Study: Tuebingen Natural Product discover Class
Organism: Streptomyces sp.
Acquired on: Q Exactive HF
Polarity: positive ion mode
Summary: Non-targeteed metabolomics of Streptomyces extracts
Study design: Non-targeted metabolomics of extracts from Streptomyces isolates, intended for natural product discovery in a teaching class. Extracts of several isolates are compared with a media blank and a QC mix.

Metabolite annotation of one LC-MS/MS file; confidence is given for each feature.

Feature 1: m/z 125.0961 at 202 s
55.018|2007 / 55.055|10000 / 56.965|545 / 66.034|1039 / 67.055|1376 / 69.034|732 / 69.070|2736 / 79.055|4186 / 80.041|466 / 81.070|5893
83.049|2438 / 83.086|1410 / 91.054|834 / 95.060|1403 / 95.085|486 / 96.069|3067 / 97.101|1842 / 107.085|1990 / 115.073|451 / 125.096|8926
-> Composition C8H13O+; not identified further. May be an in-source fragment. Estimated probability 1.00.
Peak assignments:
- 55.018: C3H3O+
- 55.055: C4H7+
- 67.055: C5H7+
- 69.034: C4H5O+
- 69.070: C5H9+
- 79.055: C6H7+
- 81.070: C6H9+
- 83.049: C5H7O+
- 83.086: C6H11+
- 91.054: C7H7+
- 95.085: C7H11+
- 97.101: C7H13+
- 107.085: C8H11+
- 125.096: C8H13O+ precursor

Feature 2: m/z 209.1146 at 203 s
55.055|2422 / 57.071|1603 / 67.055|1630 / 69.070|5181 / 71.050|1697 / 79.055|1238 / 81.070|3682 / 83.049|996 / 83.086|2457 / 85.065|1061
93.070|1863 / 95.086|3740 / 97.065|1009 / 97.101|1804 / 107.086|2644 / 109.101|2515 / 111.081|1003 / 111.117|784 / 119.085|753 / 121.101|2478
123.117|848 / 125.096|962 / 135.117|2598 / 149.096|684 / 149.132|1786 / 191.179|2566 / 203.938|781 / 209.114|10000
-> Composition C10H18NaO3+; not identified further. Another ion of the same compound would help confirm this. Estimated probability 0.95.
Peak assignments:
- 55.055: C4H7+
- 57.071: C4H9+
- 67.055: C5H7+
- 69.070: C5H9+
- 71.050: C4H7O+
- 79.055: C6H7+
- 81.070: C6H9+
- 83.049: C5H7O+
- 83.086: C6H11+
- 85.065: C5H9O+
- 93.070: C7H9+
- 95.086: C7H11+
- 97.065: C6H9O+
- 97.101: C7H13+
- 107.086: C8H11+
- 109.101: C8H13+
- 111.081: C7H11O+
- 111.117: C8H15+
- 119.085: C9H11+
- 121.101: C9H13+
- 123.117: C9H15+
- 125.096: C8H13O+
- 135.117: C10H15+
- 149.096: C10H13O+
- 209.114: C10H18NaO3+ precursor

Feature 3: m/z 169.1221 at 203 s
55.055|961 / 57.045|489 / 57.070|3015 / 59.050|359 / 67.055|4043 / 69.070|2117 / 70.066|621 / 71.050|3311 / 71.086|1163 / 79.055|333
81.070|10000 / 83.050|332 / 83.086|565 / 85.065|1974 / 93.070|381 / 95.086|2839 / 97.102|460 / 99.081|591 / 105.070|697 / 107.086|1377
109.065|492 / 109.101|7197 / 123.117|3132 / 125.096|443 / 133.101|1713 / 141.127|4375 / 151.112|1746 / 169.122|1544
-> Composition C10H17O2+; not identified further. Estimated probability 1.00.
Peak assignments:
- 55.055: C4H7+
- 57.070: C4H9+
- 67.055: C5H7+
- 69.070: C5H9+
- 71.050: C4H7O+
- 71.086: C5H11+
- 81.070: C6H9+
- 83.086: C6H11+
- 85.065: C5H9O+
- 95.086: C7H11+
- 97.102: C7H13+
- 99.081: C6H11O+
- 105.070: C8H9+
- 107.086: C8H11+
- 109.065: C7H9O+
- 109.101: C8H13+
- 123.117: C9H15+
- 125.096: C8H13O+
- 133.101: C10H13+
- 141.127: C9H17O+
- 151.112: C10H15O+
- 169.122: C10H17O2+ precursor

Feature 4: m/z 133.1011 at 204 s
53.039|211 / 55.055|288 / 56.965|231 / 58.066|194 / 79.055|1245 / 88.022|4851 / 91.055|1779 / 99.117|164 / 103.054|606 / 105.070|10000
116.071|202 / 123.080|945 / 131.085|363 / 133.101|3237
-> Composition C10H13+; not identified further. Estimated probability 1.00. Co-elutes with 3, which gives this ion as a fragment: possibly formed in the source.
Peak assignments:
- 79.055: C6H7+
- 91.055: C7H7+
- 103.054: C8H7+
- 105.070: C8H9+
- 133.101: C10H13+ precursor

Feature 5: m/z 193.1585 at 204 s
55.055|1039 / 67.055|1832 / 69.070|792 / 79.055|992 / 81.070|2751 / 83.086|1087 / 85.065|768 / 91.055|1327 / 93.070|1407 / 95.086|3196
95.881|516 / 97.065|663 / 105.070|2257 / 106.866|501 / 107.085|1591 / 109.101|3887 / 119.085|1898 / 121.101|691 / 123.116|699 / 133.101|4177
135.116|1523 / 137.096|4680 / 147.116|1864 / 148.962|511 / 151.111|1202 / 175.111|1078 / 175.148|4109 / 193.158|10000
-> Composition C13H21O+; not identified further. Estimated probability 1.00.
Peak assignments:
- 55.055: C4H7+
- 67.055: C5H7+
- 69.070: C5H9+
- 79.055: C6H7+
- 81.070: C6H9+
- 83.086: C6H11+
- 85.065: C5H9O+
- 91.055: C7H7+
- 93.070: C7H9+
- 95.086: C7H11+
- 97.065: C6H9O+
- 105.070: C8H9+
- 107.085: C8H11+
- 109.101: C8H13+
- 119.085: C9H11+
- 121.101: C9H13+
- 123.116: C9H15+
- 133.101: C10H13+
- 135.116: C10H15+
- 137.096: C9H13O+
- 147.116: C11H15+
- 151.111: C10H15O+
- 175.148: C13H19+
- 193.158: C13H21O+ precursor

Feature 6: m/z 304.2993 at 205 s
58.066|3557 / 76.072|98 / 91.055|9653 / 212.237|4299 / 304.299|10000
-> Benzododecinium, CCCCCCCCCCCC[N+](C)(C)Cc1ccccc1 or a close isomer (C21H38N, [M]+). Class: Benzene and substituted derivatives. Estimated probability 0.97.
Peak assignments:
- 58.066: C3H8N+
- 91.055: C7H7+
- 212.237: C14H30N+
- 304.299: C21H38N+ precursor
Candidates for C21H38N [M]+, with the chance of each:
- Benzododecinium, CCCCCCCCCCCC[N+](C)(C)Cc1ccccc1: 0.97
- something else: 0.03

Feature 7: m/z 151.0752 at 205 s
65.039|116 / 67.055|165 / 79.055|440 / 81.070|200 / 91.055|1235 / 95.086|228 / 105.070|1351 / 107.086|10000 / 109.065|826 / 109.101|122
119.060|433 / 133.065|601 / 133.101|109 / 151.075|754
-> Likely formula C9H10O2 ([M+H]+, ion C9H11O2+). Class: Benzene and substituted derivatives. Estimated probability 0.99.
Peak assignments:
- 79.055: C6H7+
- 91.055: C7H7+
- 105.070: C8H9+
- 107.086: C8H11+
- 109.065: C7H9O+
- 133.065: C9H9O+
- 151.075: C9H11O2+ precursor
Candidates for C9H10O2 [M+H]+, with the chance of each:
- 3,4-Dimethylbenzoic acid, Cc1ccc(C(=O)O)cc1C: 0.23
- Hydrocinnamic acid, O=C(O)CCc1ccccc1: 0.09
- 3,5-dimethylbenzoic acid, Cc1cc(C)cc(C(=O)O)c1: 0.08
- 2,3-dimethylbenzoic acid, Cc1cccc(C(=O)O)c1C: 0.07
- 2,4-dimethylbenzoic acid, Cc1ccc(C(=O)O)c(C)c1: 0.05
- something else: 0.48

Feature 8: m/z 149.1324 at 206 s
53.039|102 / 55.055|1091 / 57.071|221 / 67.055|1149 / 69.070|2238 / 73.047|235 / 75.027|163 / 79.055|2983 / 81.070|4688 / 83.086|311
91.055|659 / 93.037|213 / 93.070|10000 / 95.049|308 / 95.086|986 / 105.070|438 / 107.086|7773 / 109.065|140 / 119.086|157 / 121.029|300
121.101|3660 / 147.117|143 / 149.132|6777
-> Composition C11H17+; not identified further. Estimated probability 1.00.
Peak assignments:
- 55.055: C4H7+
- 67.055: C5H7+
- 69.070: C5H9+
- 79.055: C6H7+
- 81.070: C6H9+
- 91.055: C7H7+
- 93.070: C7H9+
- 95.086: C7H11+
- 105.070: C8H9+
- 107.086: C8H11+
- 121.101: C9H13+
- 149.132: C11H17+ precursor

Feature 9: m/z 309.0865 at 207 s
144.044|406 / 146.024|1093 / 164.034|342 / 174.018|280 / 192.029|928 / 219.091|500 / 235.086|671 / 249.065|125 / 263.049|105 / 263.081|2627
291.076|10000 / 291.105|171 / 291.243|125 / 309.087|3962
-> Likely formula C17H12N2O4 ([M+H]+, ion C17H13N2O4+). Estimated probability 0.92.
Peak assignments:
- 144.044: C9H6NO+
- 192.029: C9H6NO4+
- 263.081: C16H11N2O2+
- 291.076: C17H11N2O3+
- 309.087: C17H13N2O4+ precursor

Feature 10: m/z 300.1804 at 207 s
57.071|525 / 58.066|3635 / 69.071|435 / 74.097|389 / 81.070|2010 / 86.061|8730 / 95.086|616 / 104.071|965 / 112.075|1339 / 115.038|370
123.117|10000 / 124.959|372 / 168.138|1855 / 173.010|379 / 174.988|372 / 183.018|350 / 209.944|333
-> Composition C15H26NO5+; not identified further. Class: Fatty Acyls. Estimated probability 0.99.
Peak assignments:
- 57.071: C4H9+
- 58.066: C3H8N+
- 69.071: C5H9+
- 81.070: C6H9+
- 86.061: C4H8NO+
- 95.086: C7H11+
- 104.071: C4H10NO2+
- 112.075: C6H10NO+
- 123.117: C9H15+
- 168.138: C10H18NO+

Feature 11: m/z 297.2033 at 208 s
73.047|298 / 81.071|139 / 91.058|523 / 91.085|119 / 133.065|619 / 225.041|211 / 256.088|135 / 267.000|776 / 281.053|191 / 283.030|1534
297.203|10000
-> No annotation.

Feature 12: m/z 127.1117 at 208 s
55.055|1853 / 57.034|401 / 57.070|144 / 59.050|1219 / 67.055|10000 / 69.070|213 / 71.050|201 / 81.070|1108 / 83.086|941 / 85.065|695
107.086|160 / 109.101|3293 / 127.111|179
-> Composition C8H15O+; not identified further. Estimated probability 1.00.
Peak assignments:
- 55.055: C4H7+
- 57.034: C3H5O+
- 59.050: C3H7O+
- 67.055: C5H7+
- 81.070: C6H9+
- 83.086: C6H11+
- 85.065: C5H9O+
- 109.101: C8H13+
- 127.111: C8H15O+ precursor

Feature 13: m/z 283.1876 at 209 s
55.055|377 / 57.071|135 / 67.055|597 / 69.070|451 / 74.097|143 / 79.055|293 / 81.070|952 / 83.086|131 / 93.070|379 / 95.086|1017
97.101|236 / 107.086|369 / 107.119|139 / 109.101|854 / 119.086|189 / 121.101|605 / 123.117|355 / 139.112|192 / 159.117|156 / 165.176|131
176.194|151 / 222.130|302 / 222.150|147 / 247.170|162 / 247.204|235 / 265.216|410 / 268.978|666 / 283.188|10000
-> Likely formula C14H28O4 ([M+Na]+, ion C14H28NaO4+). Estimated probability 0.92.
Peak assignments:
- 55.055: C4H7+
- 57.071: C4H9+
- 67.055: C5H7+
- 69.070: C5H9+
- 79.055: C6H7+
- 81.070: C6H9+
- 83.086: C6H11+
- 93.070: C7H9+
- 95.086: C7H11+
- 97.101: C7H13+
- 107.086: C8H11+
- 109.101: C8H13+
- 119.086: C9H11+
- 121.101: C9H13+
- 123.117: C9H15+
- 139.112: C9H15O+
- 159.117: C12H15+
- 283.188: C14H28NaO4+ precursor

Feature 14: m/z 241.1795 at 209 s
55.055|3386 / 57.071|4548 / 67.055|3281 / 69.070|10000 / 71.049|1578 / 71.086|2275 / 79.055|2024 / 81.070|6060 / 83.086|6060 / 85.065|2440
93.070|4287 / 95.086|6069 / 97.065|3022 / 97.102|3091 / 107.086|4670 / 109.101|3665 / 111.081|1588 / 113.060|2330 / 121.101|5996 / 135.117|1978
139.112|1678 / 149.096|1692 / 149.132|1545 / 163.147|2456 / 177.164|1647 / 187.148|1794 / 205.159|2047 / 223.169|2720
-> Composition C14H25O3+; not identified further. Estimated probability 1.00.
Peak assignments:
- 55.055: C4H7+
- 57.071: C4H9+
- 67.055: C5H7+
- 69.070: C5H9+
- 71.049: C4H7O+
- 71.086: C5H11+
- 79.055: C6H7+
- 81.070: C6H9+
- 83.086: C6H11+
- 85.065: C5H9O+
- 93.070: C7H9+
- 95.086: C7H11+
- 97.065: C6H9O+
- 97.102: C7H13+
- 107.086: C8H11+
- 109.101: C8H13+
- 111.081: C7H11O+
- 113.060: C6H9O2+
- 121.101: C9H13+
- 135.117: C10H15+
- 139.112: C9H15O+
- 149.132: C11H17+
- 177.164: C13H21+
- 187.148: C14H19+
- 205.159: C14H21O+
- 223.169: C14H23O2+
Candidates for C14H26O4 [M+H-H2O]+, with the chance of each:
- Tetradecanedioic acid, O=C(O)CCCCCCCCCCCCC(=O)O: 0.41
- something else: 0.59

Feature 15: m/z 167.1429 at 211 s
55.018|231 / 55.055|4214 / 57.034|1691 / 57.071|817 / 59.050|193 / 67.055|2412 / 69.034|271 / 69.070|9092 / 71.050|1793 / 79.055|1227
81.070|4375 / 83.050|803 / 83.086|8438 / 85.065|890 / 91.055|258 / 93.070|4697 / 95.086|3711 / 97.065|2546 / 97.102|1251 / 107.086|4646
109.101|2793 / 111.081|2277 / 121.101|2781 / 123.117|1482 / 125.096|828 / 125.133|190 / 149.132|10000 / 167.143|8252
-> Composition C11H19O+; not identified further. Estimated probability 1.00.
Peak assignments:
- 55.055: C4H7+
- 57.034: C3H5O+
- 57.071: C4H9+
- 67.055: C5H7+
- 69.070: C5H9+
- 71.050: C4H7O+
- 79.055: C6H7+
- 81.070: C6H9+
- 83.050: C5H7O+
- 83.086: C6H11+
- 85.065: C5H9O+
- 93.070: C7H9+
- 95.086: C7H11+
- 97.065: C6H9O+
- 97.102: C7H13+
- 107.086: C8H11+
- 109.101: C8H13+
- 111.081: C7H11O+
- 121.101: C9H13+
- 123.117: C9H15+
- 125.096: C8H13O+
- 149.132: C11H17+
- 167.143: C11H19O+ precursor

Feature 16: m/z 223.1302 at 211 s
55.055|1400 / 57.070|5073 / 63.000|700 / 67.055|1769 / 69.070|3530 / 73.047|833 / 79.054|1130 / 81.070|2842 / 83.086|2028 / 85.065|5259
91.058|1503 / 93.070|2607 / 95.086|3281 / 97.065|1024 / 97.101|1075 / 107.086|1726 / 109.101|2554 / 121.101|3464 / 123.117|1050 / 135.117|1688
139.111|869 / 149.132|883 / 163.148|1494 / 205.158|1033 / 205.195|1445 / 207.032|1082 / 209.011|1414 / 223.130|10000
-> Composition C11H20NaO3+; not identified further. Another ion of the same compound would help confirm this. Estimated probability 0.98.
Peak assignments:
- 55.055: C4H7+
- 57.070: C4H9+
- 67.055: C5H7+
- 69.070: C5H9+
- 79.054: C6H7+
- 81.070: C6H9+
- 83.086: C6H11+
- 85.065: C5H9O+
- 93.070: C7H9+
- 95.086: C7H11+
- 97.065: C6H9O+
- 97.101: C7H13+
- 107.086: C8H11+
- 109.101: C8H13+
- 121.101: C9H13+
- 123.117: C9H15+
- 135.117: C10H15+
- 139.111: C9H15O+
- 149.132: C11H17+
- 223.130: C11H20NaO3+ precursor

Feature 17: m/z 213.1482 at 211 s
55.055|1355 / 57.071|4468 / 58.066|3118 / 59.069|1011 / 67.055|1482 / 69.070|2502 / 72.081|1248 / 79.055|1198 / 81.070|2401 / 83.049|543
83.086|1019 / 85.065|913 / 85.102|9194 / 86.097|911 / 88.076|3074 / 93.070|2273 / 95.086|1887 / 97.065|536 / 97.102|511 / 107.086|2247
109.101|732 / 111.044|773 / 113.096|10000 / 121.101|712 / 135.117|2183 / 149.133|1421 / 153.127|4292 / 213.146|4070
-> Composition C12H21O3+; not identified further. Estimated probability 0.99.
Peak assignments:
- 55.055: C4H7+
- 57.071: C4H9+
- 67.055: C5H7+
- 69.070: C5H9+
- 79.055: C6H7+
- 81.070: C6H9+
- 83.049: C5H7O+
- 83.086: C6H11+
- 85.065: C5H9O+
- 85.102: C6H13+
- 93.070: C7H9+
- 95.086: C7H11+
- 97.065: C6H9O+
- 97.102: C7H13+
- 107.086: C8H11+
- 109.101: C8H13+
- 111.044: C6H7O2+
- 113.096: C7H13O+
- 121.101: C9H13+
- 135.117: C10H15+
- 149.133: C11H17+
- 153.127: C10H17O+

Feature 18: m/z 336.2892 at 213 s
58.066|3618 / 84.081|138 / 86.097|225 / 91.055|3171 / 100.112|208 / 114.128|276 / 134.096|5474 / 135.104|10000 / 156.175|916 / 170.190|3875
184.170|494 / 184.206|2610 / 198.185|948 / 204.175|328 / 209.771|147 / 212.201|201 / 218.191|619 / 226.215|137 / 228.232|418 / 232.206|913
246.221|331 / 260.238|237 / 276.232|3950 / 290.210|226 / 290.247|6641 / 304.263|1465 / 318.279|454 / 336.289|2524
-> Composition C21H38NO2+; not identified further. Estimated probability 1.00.
Peak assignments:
- 58.066: C3H8N+
- 91.055: C7H7+
- 134.096: C9H12N+
- 135.104: C9H13N+•
- 156.175: C10H22N+
- 170.190: C11H24N+
- 184.170: C11H22NO+
- 184.206: C12H26N+
- 198.185: C12H24NO+
- 218.191: C15H24N+
- 232.206: C16H26N+
- 276.232: C18H30NO+
- 318.279: C21H36NO+
- 336.289: C21H38NO2+ precursor

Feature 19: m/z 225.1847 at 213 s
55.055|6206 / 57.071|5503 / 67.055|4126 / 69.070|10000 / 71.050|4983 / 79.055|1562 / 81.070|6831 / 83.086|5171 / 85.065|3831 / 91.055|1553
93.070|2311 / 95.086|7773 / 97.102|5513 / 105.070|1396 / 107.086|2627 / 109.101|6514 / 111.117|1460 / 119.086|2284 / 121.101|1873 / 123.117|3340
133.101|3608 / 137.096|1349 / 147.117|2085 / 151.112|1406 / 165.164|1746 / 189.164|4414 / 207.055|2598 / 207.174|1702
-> Composition C14H25O2+; not identified further. Estimated probability 1.00.
Peak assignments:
- 55.055: C4H7+
- 57.071: C4H9+
- 67.055: C5H7+
- 69.070: C5H9+
- 71.050: C4H7O+
- 79.055: C6H7+
- 81.070: C6H9+
- 83.086: C6H11+
- 85.065: C5H9O+
- 91.055: C7H7+
- 93.070: C7H9+
- 95.086: C7H11+
- 97.102: C7H13+
- 105.070: C8H9+
- 107.086: C8H11+
- 109.101: C8H13+
- 111.117: C8H15+
- 119.086: C9H11+
- 121.101: C9H13+
- 123.117: C9H15+
- 137.096: C9H13O+
- 147.117: C11H15+
- 151.112: C10H15O+
- 165.164: C12H21+
- 189.164: C14H21+
- 207.174: C14H23O+

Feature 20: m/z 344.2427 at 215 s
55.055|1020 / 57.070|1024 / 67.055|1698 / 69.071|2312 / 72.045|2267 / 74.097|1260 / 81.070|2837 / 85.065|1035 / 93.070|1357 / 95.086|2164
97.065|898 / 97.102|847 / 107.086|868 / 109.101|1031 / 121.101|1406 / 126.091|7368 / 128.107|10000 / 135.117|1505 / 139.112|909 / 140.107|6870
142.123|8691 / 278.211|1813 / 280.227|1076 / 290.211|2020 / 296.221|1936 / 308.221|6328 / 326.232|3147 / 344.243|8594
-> Composition C18H34NO5+; not identified further. Estimated probability 0.99.
Peak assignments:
- 55.055: C4H7+
- 57.070: C4H9+
- 67.055: C5H7+
- 69.071: C5H9+
- 72.045: C3H6NO+
- 74.097: C4H12N+
- 81.070: C6H9+
- 85.065: C5H9O+
- 93.070: C7H9+
- 95.086: C7H11+
- 97.065: C6H9O+
- 97.102: C7H13+
- 107.086: C8H11+
- 109.101: C8H13+
- 121.101: C9H13+
- 126.091: C7H12NO+
- 128.107: C7H14NO+
- 135.117: C10H15+
- 139.112: C9H15O+
- 140.107: C8H14NO+
- 142.123: C8H16NO+
- 278.211: C17H28NO2+
- 280.227: C17H30NO2+
- 326.232: C18H32NO4+
- 344.243: C18H34NO5+ precursor

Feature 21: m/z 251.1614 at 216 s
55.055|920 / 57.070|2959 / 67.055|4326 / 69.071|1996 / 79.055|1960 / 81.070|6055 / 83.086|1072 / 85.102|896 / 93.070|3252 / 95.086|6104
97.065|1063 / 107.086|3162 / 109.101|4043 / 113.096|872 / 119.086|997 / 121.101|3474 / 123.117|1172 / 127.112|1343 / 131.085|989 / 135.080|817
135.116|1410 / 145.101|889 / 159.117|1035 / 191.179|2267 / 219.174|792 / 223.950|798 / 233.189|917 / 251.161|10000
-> Composition C13H24NaO3+; not identified further. Another ion of the same compound would help confirm this. Estimated probability 0.98.
Peak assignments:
- 55.055: C4H7+
- 57.070: C4H9+
- 67.055: C5H7+
- 69.071: C5H9+
- 79.055: C6H7+
- 81.070: C6H9+
- 83.086: C6H11+
- 85.102: C6H13+
- 93.070: C7H9+
- 95.086: C7H11+
- 97.065: C6H9O+
- 107.086: C8H11+
- 109.101: C8H13+
- 113.096: C7H13O+
- 119.086: C9H11+
- 121.101: C9H13+
- 123.117: C9H15+
- 127.112: C8H15O+
- 131.085: C10H11+
- 135.080: C9H11O+
- 135.116: C10H15+
- 145.101: C11H13+
- 159.117: C12H15+
- 251.161: C13H24NaO3+ precursor

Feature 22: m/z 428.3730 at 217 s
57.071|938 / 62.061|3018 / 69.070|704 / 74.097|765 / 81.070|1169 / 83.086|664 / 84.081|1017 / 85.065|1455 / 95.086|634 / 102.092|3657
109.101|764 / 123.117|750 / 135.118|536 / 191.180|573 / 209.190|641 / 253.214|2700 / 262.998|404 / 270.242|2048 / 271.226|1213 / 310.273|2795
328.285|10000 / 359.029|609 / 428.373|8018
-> Composition C25H50NO4+; not identified further. Estimated probability 0.97.
Peak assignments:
- 57.071: C4H9+
- 62.061: C2H8NO+
- 69.070: C5H9+
- 74.097: C4H12N+
- 81.070: C6H9+
- 83.086: C6H11+
- 84.081: C5H10N+
- 85.065: C5H9O+
- 95.086: C7H11+
- 102.092: C5H12NO+
- 109.101: C8H13+
- 123.117: C9H15+
- 135.118: C10H15+
- 191.180: C14H23+
- 209.190: C14H25O+
- 270.242: C16H32NO2+
- 328.285: C19H38NO3+
- 428.373: C25H50NO4+ precursor
